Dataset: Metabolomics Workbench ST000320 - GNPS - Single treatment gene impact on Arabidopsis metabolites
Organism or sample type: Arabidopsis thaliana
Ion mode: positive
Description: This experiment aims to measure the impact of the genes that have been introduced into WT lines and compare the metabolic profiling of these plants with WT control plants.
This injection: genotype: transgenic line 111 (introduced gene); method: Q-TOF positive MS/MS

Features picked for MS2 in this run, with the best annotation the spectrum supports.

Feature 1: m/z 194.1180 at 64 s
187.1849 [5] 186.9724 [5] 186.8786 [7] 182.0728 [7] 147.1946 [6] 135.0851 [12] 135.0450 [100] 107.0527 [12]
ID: Composition C11H16NO2+; not identified further. (p = 0.97).
Assigned peaks: 135.0450 C8H7O2+ loss of C3H9N

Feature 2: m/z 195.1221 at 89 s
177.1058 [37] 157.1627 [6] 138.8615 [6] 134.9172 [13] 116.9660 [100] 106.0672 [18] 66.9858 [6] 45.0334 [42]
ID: Not annotated.

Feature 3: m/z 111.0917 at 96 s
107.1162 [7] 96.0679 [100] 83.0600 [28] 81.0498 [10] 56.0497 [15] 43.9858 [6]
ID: Composition C6H11N2+; not identified further. Likely class: Azoles. (p = 1.00).
Assigned peaks: 56.0497 C3H6N+ loss of C3H5N; 83.0600 C4H7N2+ loss of C2H4

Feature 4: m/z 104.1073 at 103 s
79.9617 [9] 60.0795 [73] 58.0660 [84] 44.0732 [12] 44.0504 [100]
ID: Composition C5H14NO+; not identified further. (p = 1.00).
Assigned peaks: 44.0504 C2H6N+ loss of C3H8O; 58.0660 C3H8N+ loss of C2H6O

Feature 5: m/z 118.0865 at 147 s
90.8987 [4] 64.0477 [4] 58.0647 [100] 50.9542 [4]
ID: Composition C5H12NO2+; not identified further. (p = 1.00).
Assigned peaks: 58.0647 C3H8N+ loss of C2H4O2

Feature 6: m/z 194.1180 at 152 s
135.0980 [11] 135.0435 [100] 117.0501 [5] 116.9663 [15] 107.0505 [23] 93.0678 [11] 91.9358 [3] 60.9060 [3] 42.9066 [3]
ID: Composition C11H16NO2+; not identified further. (p = 0.97).
Assigned peaks: 135.0435 C8H7O2+ loss of C3H9N

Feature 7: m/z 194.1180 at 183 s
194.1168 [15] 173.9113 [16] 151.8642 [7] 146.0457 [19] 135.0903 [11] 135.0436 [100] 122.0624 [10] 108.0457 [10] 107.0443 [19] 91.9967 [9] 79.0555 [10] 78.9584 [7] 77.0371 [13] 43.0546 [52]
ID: Composition C11H16NO2+; not identified further. (p = 0.99).
Assigned peaks: 43.0546 C3H7+; 135.0436 C8H7O2+ loss of C3H9N; 194.1168 precursor

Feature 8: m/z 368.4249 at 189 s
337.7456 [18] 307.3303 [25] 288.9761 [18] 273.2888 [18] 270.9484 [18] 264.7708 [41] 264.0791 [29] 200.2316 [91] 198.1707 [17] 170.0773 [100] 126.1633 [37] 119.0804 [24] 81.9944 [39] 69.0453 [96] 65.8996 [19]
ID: No confident match or formula.

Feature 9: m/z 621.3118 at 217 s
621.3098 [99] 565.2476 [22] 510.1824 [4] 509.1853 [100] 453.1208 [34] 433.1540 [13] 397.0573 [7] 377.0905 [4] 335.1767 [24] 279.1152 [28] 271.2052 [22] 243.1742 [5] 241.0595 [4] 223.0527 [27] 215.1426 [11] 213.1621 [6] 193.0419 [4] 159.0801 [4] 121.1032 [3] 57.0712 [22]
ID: Likely formula C33H50O7P2 ([M+H]+, ion C33H51O7P2+). Likely class: Benzene and substituted derivatives. (p = 0.95).
Chance of each structure for C33H50O7P2 [M+H]+: CC(C)(C)c1ccc(OP2OCC3(CO2)COP(=O)(Oc2ccc(C(C)(C)C)cc2C(C)(C)C)OC3)c(C(C)(C)C)c1, p=0.30; CC(C)(C)c1ccc(OP2(=O)OCC3(CO2)COP(=O)(c2ccc(C(C)(C)C)cc2C(C)(C)C)OC3)c(C(C)(C)C)c1 (in silico), p=0.04; other, p=0.66
Assigned peaks: 159.0801 C11H11O+; 215.1426 C15H19O+; 223.0527 C11H12O3P+; 243.1742 C17H23O+; 271.2052 C19H27O+; 279.1152 C15H20O3P+; 433.1540 C19H31O7P2+; 453.1208 C21H27O7P2+; 509.1853 C25H35O7P2+; 565.2476 C29H43O7P2+ loss of C4H8; 621.3098 precursor

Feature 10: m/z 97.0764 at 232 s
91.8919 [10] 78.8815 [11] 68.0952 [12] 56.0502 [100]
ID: Composition C5H9N2+; not identified further. (p = 0.98).
Assigned peaks: 56.0502 C3H6N+ loss of C2H3N

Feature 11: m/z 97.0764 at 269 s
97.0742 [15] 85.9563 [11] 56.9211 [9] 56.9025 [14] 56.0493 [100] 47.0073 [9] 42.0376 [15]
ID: Composition C5H9N2+; not identified further. (p = 0.97).
Assigned peaks: 56.0493 C3H6N+ loss of C2H3N

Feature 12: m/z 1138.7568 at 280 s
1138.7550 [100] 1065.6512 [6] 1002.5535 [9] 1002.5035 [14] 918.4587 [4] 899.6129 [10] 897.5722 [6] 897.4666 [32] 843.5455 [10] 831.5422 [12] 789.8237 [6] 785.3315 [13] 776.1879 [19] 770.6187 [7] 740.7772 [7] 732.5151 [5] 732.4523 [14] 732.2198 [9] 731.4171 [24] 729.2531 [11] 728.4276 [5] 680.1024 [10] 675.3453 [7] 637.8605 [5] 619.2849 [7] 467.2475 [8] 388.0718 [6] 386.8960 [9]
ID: Unassigned.

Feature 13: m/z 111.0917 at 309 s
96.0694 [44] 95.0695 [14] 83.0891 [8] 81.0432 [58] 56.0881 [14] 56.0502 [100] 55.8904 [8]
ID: Composition C6H11N2+; not identified further. Likely class: Azoles. (p = 1.00).
Assigned peaks: 56.0502 C3H6N+ loss of C3H5N

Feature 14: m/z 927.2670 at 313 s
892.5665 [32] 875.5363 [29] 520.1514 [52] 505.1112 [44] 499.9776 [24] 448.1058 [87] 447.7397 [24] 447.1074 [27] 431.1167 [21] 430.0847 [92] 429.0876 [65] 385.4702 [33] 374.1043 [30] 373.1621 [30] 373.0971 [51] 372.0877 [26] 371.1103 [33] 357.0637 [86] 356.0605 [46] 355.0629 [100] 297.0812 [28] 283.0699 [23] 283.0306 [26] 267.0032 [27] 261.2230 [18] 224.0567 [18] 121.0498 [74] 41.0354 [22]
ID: No confident match or formula.

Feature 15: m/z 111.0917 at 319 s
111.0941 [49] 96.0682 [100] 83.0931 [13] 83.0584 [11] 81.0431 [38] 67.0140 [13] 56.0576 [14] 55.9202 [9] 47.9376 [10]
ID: Composition C6H11N2+; not identified further. (p = 0.99)

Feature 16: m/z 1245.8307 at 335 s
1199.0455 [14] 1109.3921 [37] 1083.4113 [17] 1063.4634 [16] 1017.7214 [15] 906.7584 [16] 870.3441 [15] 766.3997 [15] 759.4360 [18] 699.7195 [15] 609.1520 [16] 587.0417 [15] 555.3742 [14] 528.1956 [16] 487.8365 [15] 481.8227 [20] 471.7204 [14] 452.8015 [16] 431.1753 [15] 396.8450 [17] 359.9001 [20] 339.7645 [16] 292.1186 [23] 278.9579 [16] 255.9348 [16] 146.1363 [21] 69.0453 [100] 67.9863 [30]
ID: No confident match or formula.

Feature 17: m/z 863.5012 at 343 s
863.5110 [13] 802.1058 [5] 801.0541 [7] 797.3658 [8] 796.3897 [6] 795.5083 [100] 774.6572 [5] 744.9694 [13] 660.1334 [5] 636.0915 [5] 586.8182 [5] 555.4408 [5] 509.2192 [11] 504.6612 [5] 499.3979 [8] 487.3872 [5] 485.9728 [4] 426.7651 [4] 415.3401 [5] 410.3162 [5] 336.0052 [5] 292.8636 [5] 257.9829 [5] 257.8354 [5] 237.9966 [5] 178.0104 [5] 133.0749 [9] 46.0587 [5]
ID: Unknown.

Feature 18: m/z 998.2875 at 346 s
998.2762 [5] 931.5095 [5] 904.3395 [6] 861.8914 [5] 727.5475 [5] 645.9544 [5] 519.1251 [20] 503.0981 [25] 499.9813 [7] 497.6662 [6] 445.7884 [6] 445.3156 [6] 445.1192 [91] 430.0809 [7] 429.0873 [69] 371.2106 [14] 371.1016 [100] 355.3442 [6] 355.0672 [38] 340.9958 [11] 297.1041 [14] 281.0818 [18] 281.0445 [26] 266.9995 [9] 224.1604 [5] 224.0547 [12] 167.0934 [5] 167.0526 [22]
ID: No confident match or formula.

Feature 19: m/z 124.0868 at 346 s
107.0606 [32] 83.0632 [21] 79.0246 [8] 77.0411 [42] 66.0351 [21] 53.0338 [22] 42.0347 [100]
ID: Likely formula C6H9N3 ([M+H]+, ion C6H10N3+). (p = 0.99).
Chance of each structure for C6H9N3 [M+H]+: 2-amino-4,6-dimethylpyrimidine, Cc1cc(C)nc(N)n1, p=0.28; benzene-1,3,5-triamine, Nc1cc(N)cc(N)c1, p=0.05; 3,6-dimethylpyrazin-2-amine, Cc1cnc(C)c(N)n1, p=0.05; other, p=0.62
Assigned peaks: 42.0347 C2H4N+ loss of C4H6N2; 107.0606 C6H7N2+ loss of NH3

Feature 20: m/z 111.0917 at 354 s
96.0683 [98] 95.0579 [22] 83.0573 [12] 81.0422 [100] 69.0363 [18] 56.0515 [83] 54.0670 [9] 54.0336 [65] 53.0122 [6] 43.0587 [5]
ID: No annotation.

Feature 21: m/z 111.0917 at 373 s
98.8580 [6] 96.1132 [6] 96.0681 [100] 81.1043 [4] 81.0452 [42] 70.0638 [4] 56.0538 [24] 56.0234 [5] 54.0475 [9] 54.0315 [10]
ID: Composition C6H11N2+; not identified further. Likely class: Azoles. (p = 1.00).
Assigned peaks: 81.0452 C4H5N2+ loss of C2H6

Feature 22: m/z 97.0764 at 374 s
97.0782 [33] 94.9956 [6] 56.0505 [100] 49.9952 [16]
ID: Composition C5H9N2+; not identified further. (p = 0.98).
Assigned peaks: 56.0505 C3H6N+ loss of C2H3N
